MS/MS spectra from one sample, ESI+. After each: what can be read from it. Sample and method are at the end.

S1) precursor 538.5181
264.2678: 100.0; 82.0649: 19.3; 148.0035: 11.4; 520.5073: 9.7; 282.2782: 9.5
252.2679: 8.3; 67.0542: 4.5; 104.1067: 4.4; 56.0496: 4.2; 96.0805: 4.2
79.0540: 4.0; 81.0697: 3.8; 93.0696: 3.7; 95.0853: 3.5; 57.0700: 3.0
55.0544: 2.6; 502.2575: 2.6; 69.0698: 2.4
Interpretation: [M+H]+ of Cer 18:1;O2/16:0, C34H67NO3 (rule-based lipid annotation). RT = 249 s.
Peaks: 520.5073 C34H66NO2+ loss of H2O | 282.2782 C18H36NO+ | 264.2678 C18H34N+ | 252.2679 C17H34N+ | 96.0805 C6H10N+ | 82.0649 C5H8N+ | 67.0542 C5H7+ | 56.0496 C3H6N+

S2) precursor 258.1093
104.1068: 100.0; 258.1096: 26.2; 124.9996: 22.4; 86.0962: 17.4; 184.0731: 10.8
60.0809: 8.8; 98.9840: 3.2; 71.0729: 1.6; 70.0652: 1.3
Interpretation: The ion is C8H21NO6P+. Class: Glycerophospholipids. RT = 250 s.
Peaks: 258.1096 C8H21NO6P+ precursor | 184.0731 C5H15NO4P+ loss of C3H6O2 | 124.9996 C2H6O4P+ | 104.1068 C5H14NO+ | 86.0962 C5H12N+ | 60.0809 C3H10N+

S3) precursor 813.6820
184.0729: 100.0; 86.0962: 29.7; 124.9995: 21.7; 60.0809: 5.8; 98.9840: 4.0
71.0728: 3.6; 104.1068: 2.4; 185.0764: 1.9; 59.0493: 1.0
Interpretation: [M+H]+ of SM 42:2;O2, C47H93N2O6P (rule-based lipid annotation). RT = 252 s.
Peaks: 184.0729 C5H15NO4P+ | 124.9995 C2H6O4P+ | 98.9840 H4O4P+ | 86.0962 C5H12N+ | 60.0809 C3H10N+

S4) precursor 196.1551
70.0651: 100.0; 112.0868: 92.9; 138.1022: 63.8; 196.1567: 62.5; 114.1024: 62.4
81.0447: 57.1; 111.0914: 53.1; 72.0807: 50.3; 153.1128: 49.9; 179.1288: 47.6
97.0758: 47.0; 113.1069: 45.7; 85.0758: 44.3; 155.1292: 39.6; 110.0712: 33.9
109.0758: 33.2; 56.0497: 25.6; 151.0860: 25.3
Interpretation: The ion is C9H18N5+. RT = 252 s.
Peaks: 196.1567 C9H18N5+ precursor | 179.1288 C9H15N4+ loss of NH3 | 155.1292 C7H15N4+ loss of C2H3N | 153.1128 C7H13N4+ loss of C2H5N | 138.1022 C7H12N3+ loss of C2H6N2 | 114.1024 C5H12N3+ loss of C4H6N2 | 113.1069 C6H13N2+ loss of C3H5N3 | 112.0868 C5H10N3+ loss of C4H8N2 | 111.0914 C6H11N2+ loss of C3H7N3 | 110.0712 C5H8N3+ loss of C4H10N2 | 109.0758 C6H9N2+ loss of C3H9N3 | 97.0758 C5H9N2+ loss of C4H9N3 | 85.0758 C4H9N2+ | 81.0447 C4H5N2+ | 72.0807 C4H10N+ | 70.0651 C4H8N+ | 56.0497 C3H6N+

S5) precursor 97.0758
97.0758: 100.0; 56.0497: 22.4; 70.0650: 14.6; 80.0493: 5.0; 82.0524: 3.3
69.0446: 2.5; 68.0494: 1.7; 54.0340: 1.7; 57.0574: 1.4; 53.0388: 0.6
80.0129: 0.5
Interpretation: The ion is C5H9N2+. RT = 253 s.
Peaks: 97.0758 C5H9N2+ precursor | 80.0493 C5H6N+ loss of NH3 | 70.0650 C4H8N+ loss of HCN | 69.0446 C3H5N2+ loss of C2H4 | 68.0494 C4H6N+ loss of CH3N | 56.0497 C3H6N+ loss of C2H3N | 54.0340 C3H4N+ loss of C2H5N

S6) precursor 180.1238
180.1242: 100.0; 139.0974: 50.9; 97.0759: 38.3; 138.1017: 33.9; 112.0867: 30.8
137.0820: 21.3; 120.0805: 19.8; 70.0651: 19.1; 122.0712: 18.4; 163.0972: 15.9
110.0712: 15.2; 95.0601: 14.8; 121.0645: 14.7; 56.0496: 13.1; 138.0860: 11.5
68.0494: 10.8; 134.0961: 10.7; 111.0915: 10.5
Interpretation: The ion is C8H14N5+. RT = 254 s.
Peaks: 180.1242 C8H14N5+ precursor | 163.0972 C8H11N4+ loss of NH3 | 139.0974 C6H11N4+ loss of C2H3N | 138.1017 C7H12N3+ loss of CH2N2 | 137.0820 C6H9N4+ loss of C2H5N | 122.0712 C6H8N3+ loss of C2H6N2 | 112.0867 C5H10N3+ loss of C3H4N2 | 111.0915 C6H11N2+ loss of C2H3N3 | 110.0712 C5H8N3+ loss of C3H6N2 | 97.0759 C5H9N2+ loss of C3H5N3 | 95.0601 C5H7N2+ loss of C3H7N3 | 70.0651 C4H8N+ | 68.0494 C4H6N+ | 56.0496 C3H6N+

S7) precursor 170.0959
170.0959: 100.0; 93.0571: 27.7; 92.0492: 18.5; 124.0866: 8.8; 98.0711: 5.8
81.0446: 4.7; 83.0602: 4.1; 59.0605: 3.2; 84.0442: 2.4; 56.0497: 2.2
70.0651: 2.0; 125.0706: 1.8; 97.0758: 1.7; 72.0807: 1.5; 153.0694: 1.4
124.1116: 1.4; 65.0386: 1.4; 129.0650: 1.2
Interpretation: The ion is C12H12N+. Class: Benzene and substituted derivatives. RT = 254 s.
Peaks: 170.0959 C12H12N+ precursor | 153.0694 C12H9+ loss of NH3 | 93.0571 C6H7N+• | 92.0492 C6H6N+ loss of C6H6 | 70.0651 C4H8N+ | 65.0386 C5H5+ | 56.0497 C3H6N+

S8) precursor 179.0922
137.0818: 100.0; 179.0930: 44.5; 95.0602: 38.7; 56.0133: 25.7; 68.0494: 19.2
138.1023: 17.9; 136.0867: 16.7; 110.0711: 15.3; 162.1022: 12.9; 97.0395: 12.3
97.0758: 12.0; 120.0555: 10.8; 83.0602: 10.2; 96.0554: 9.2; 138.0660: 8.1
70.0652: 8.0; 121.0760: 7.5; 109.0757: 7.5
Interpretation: The ion is C8H11N4O+. RT = 254 s.
Peaks: 179.0930 C8H11N4O+ precursor | 138.0660 C6H8N3O+ loss of C2H3N | 137.0818 C6H9N4+ loss of C2H2O | 136.0867 C7H10N3+ loss of HNCO | 121.0760 C7H9N2+ loss of CH2N2O | 120.0555 C6H6N3+ loss of C2H5NO | 110.0711 C5H8N3+ loss of C3H3NO | 109.0757 C6H9N2+ loss of C2H2N2O | 97.0758 C5H9N2+ loss of C3H2N2O | 97.0395 C4H5N2O+ loss of C4H6N2 | 96.0554 C4H6N3+ loss of C4H5NO | 95.0602 C5H7N2+ loss of C3H4N2O | 83.0602 C4H7N2+ loss of C4H4N2O | 70.0652 C4H8N+ | 68.0494 C4H6N+ | 56.0133 C2H2NO+

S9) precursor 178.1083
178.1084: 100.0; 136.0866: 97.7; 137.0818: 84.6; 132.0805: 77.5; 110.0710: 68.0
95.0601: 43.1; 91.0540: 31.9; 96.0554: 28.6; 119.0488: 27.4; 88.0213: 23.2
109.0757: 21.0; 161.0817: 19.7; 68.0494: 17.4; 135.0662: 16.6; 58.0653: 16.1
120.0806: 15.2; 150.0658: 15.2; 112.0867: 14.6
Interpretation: The ion is C8H12N5+. RT = 255 s.
Peaks: 178.1084 C8H12N5+ precursor | 161.0817 C8H9N4+ loss of NH3 | 137.0818 C6H9N4+ loss of C2H3N | 136.0866 C7H10N3+ loss of CH2N2 | 135.0662 C6H7N4+ loss of C2H5N | 112.0867 C5H10N3+ loss of C3H2N2 | 110.0710 C5H8N3+ loss of C3H4N2 | 109.0757 C6H9N2+ loss of C2H3N3 | 96.0554 C4H6N3+ loss of C4H6N2 | 95.0601 C5H7N2+ loss of C3H5N3 | 68.0494 C4H6N+ | 58.0653 C3H8N+

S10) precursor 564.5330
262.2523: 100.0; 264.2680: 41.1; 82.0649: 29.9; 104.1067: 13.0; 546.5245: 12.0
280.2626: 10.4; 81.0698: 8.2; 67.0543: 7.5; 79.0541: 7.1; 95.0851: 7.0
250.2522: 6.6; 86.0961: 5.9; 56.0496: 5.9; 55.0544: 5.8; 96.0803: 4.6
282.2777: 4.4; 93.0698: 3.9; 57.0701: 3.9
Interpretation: [M+H]+ of Cer 36:2;O2, C36H69NO3 (rule-based lipid annotation). Only the total of carbons and double bonds is known. RT = 255 s.
Peaks: 546.5245 C36H68NO2+ loss of H2O | 282.2777 C18H36NO+ | 280.2626 C18H34NO+ | 264.2680 C18H34N+ | 262.2523 C18H32N+ | 250.2522 C17H32N+ | 96.0803 C6H10N+ | 95.0851 C7H11+ | 82.0649 C5H8N+ | 81.0698 C6H9+ | 79.0541 C6H7+ | 67.0543 C5H7+ | 56.0496 C3H6N+ | 55.0544 C4H7+

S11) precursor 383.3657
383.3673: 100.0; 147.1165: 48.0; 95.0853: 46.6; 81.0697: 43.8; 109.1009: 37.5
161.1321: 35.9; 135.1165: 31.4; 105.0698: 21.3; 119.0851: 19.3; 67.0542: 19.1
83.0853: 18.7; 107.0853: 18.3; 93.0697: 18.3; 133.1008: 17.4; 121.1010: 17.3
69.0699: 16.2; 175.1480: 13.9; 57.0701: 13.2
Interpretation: The ion is C28H47+. Class: Steroids and steroid derivatives. RT = 256 s.
Ranked candidates: 0.26 Campesterol, CC(C)C(C)CCC(C)C1CCC2C3CC=C4CC(O)CCC4(C)C3CCC12C as [M+H-H2O]+ | 0.04 6alpha-hydroxycampestanol, CC(C)C(C)CCC(C)C1CCC2C3CC(O)C4CC(O)CCC4(C)C3CCC12C as [M+H-2H2O]+ | 0.70 other
Peaks: 383.3673 C28H47+ precursor | 175.1480 C13H19+ | 161.1321 C12H17+ | 147.1165 C11H15+ | 135.1165 C10H15+ | 133.1008 C10H13+ | 121.1010 C9H13+ | 119.0851 C9H11+ | 109.1009 C8H13+ | 107.0853 C8H11+ | 105.0698 C8H9+ | 95.0853 C7H11+ | 93.0697 C7H9+ | 83.0853 C6H11+ | 81.0697 C6H9+ | 69.0699 C5H9+ | 67.0542 C5H7+ | 57.0701 C4H9+

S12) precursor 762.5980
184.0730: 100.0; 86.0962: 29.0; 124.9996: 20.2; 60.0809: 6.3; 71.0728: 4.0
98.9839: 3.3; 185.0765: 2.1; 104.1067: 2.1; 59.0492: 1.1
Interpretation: Lipid: PC 34:0 (C42H84NO8P, [M+H]+). Only the total of carbons and double bonds is known. RT = 258 s.
Peaks: 184.0730 C5H15NO4P+ | 124.9996 C2H6O4P+ | 86.0962 C5H12N+ | 60.0809 C3H10N+

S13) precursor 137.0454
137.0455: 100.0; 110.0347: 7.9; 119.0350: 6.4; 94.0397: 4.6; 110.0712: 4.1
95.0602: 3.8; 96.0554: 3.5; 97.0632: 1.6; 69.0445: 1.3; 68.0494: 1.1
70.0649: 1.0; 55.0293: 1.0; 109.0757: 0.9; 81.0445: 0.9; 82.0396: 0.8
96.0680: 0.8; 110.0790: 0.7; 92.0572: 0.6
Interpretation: Ion C5H5N4O+, likely [M+H]+ of C5H4N4O; structure open. RT = 258 s.
Ranked candidates for C5H4N4O [M+H]+: 0.23 Hypoxanthine, Oc1ncnc2nc[nH]c12 | 0.09 Allopurinol, Oc1ncnc2n[nH]cc12 | 0.68 other
Peaks: 137.0455 C5H5N4O+ precursor | 119.0350 C5H3N4+ loss of H2O | 110.0347 C4H4N3O+ loss of HCN | 94.0397 C4H4N3+ loss of HNCO | 82.0396 C3H4N3+ loss of C2HNO | 81.0445 C4H5N2+ loss of CN2O | 69.0445 C3H5N2+ loss of C2N2O | 55.0293 C2H3N2+ loss of C3H2N2O

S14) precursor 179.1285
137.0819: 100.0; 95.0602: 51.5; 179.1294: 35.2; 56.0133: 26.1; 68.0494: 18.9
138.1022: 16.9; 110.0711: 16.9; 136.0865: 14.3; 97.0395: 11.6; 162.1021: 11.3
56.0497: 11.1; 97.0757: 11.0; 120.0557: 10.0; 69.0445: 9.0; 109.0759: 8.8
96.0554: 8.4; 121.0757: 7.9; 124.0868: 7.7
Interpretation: The ion is C9H15N4+. RT = 258 s.
Peaks: 179.1294 C9H15N4+ precursor | 162.1021 C9H12N3+ loss of NH3 | 138.1022 C7H12N3+ loss of C2H3N | 137.0819 C6H9N4+ loss of C3H6 | 136.0865 C7H10N3+ loss of C2H5N | 124.0868 C6H10N3+ loss of C3H5N | 121.0757 C7H9N2+ loss of C2H6N2 | 120.0557 C6H6N3+ loss of C3H9N | 110.0711 C5H8N3+ loss of C4H7N | 109.0759 C6H9N2+ loss of C3H6N2 | 97.0757 C5H9N2+ loss of C4H6N2 | 96.0554 C4H6N3+ loss of C5H9N | 95.0602 C5H7N2+ loss of C4H8N2 | 69.0445 C3H5N2+ | 68.0494 C4H6N+ | 56.0497 C3H6N+

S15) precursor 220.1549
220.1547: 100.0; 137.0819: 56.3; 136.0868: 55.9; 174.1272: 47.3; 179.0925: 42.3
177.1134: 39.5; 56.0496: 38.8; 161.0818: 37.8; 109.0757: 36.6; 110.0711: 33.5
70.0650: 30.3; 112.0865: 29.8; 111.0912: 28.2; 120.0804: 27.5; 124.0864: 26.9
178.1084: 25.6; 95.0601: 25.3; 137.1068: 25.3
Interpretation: The ion is C11H18N5+. Another ion of the same compound would help confirm this. RT = 258 s.
Peaks: 220.1547 C11H18N5+ precursor | 178.1084 C8H12N5+ loss of C3H6 | 161.0818 C8H9N4+ loss of C3H9N | 137.1068 C8H13N2+ loss of C3H5N3 | 137.0819 C6H9N4+ loss of C5H9N | 136.0868 C7H10N3+ loss of C4H8N2 | 124.0864 C6H10N3+ loss of C5H8N2 | 120.0804 C8H10N+ | 112.0865 C5H10N3+ | 111.0912 C6H11N2+ | 110.0711 C5H8N3+ | 109.0757 C6H9N2+ | 95.0601 C5H7N2+ | 70.0650 C4H8N+ | 56.0496 C3H6N+

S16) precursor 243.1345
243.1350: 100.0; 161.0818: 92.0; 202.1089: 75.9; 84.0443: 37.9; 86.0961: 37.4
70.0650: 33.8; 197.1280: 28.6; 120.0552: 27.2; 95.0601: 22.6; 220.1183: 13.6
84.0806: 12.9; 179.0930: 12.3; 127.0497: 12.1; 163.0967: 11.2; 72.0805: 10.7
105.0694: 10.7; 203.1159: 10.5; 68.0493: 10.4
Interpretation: The ion is C12H15N6+. Another ion of the same compound would help confirm this. RT = 260 s.
Peaks: 243.1350 C12H15N6+ precursor | 203.1159 C10H13N5+• | 202.1089 C10H12N5+ loss of C2H3N | 163.0967 C8H11N4+ loss of C4H4N2 | 161.0818 C8H9N4+ loss of C4H6N2 | 120.0552 C6H6N3+ | 105.0694 C8H9+ | 95.0601 C5H7N2+ | 84.0806 C5H10N+ | 72.0805 C4H10N+ | 70.0650 C4H8N+ | 68.0493 C4H6N+

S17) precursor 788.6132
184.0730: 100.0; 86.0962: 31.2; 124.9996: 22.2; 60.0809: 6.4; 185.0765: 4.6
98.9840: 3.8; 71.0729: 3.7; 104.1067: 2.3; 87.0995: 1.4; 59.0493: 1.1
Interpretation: Level 3: PC 36:1 | C44H86NO8P | [M+H]+. RT = 261 s.
Peaks: 184.0730 C5H15NO4P+ | 124.9996 C2H6O4P+ | 86.0962 C5H12N+ | 60.0809 C3H10N+

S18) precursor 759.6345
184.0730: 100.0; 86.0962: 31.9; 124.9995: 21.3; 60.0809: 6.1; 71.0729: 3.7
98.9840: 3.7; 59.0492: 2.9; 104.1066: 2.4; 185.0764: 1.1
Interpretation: Fragments are those of a sphingomyelin. Mass fits SM 38:1;O2, C43H87N2O6P, as [M+H]+. Sum composition; the individual chains are not resolved. RT = 263 s.
Peaks: 184.0730 C5H15NO4P+ | 124.9995 C2H6O4P+ | 86.0962 C5H12N+ | 60.0809 C3H10N+

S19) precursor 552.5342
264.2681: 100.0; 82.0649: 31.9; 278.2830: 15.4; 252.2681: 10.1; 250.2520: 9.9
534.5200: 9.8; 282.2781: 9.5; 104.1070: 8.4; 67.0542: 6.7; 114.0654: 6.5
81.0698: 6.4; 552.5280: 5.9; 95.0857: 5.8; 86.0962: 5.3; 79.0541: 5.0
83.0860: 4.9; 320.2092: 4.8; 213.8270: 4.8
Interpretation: Lipid: Cer 18:1;O2/17:0 (C35H69NO3, [M+H]+). Double-bond positions are not determined. RT = 264 s.
Peaks: 552.5280 C35H70NO3+ precursor | 282.2781 C18H36NO+ | 278.2830 C19H36N+ | 264.2681 C18H34N+ | 252.2681 C17H34N+ | 250.2520 C17H32N+ | 95.0857 C7H11+ | 83.0860 C6H11+ | 82.0649 C5H8N+ | 81.0698 C6H9+ | 79.0541 C6H7+ | 67.0542 C5H7+

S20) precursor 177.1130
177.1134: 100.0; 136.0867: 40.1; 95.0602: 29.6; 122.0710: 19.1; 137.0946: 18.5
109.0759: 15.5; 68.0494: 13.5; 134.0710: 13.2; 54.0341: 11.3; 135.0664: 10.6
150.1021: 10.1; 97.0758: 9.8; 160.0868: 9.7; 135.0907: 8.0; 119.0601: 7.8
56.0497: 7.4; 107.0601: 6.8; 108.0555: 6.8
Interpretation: The ion is C9H13N4+. RT = 264 s.
Peaks: 177.1134 C9H13N4+ precursor | 160.0868 C9H10N3+ loss of NH3 | 150.1021 C8H12N3+ loss of HCN | 137.0946 C7H11N3+• | 136.0867 C7H10N3+ loss of C2H3N | 135.0907 C8H11N2+ loss of CH2N2 | 135.0664 C6H7N4+ loss of C3H6 | 134.0710 C7H8N3+ loss of C2H5N | 122.0710 C6H8N3+ loss of C3H5N | 119.0601 C7H7N2+ loss of C2H6N2 | 109.0759 C6H9N2+ loss of C3H4N2 | 108.0555 C5H6N3+ loss of C4H7N | 107.0601 C6H7N2+ loss of C3H6N2 | 97.0758 C5H9N2+ loss of C4H4N2 | 95.0602 C5H7N2+ loss of C4H6N2 | 68.0494 C4H6N+ | 56.0497 C3H6N+ | 54.0341 C3H4N+

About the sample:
Sample origin: Mus musculus
Acquired on: Q Exactive
Preparation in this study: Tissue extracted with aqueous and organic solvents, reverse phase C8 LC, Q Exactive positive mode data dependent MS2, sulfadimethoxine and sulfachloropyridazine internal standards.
Run details: treatment: Trypanosoma cruzi infection; health: Chagas disease; material: small intestine tissue; time: 12 days post infection; setting: ileum; distance from anus: 15 cm; method: C8 reverse phase, positive mode, Q Exactive ddMS2
Data set: Mice GIMap Small-Intestine Positive
Repository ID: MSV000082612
